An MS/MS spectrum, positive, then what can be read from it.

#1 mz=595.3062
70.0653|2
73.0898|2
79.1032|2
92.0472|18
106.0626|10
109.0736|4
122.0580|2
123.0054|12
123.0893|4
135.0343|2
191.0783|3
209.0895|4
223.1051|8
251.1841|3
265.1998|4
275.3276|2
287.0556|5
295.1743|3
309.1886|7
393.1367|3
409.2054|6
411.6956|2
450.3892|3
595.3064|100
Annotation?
[M+Na]+, C25H44N6O9, C1(=O)CCC(=O)NCCCCCN(O)C(=O)CCC(=O)NCCCCN(O)C(=O)CCC(=O)NCCCCN1O, 1,11,21-trihydroxy-1,6,11,16,21,26-hexazacyclohentriacontane-2,5,12,15,22,25-hexone [level 2]. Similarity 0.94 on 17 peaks. Retention 33 s.

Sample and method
Mass spectrometer: Q Exactive
Preparation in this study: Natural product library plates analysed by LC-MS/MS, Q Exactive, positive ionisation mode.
This injection: material: natural product library plate; method: Q Exactive, positive mode
Title: NIH NPAC ACONN Natural Products - Q-Exactive - Positive
Accession: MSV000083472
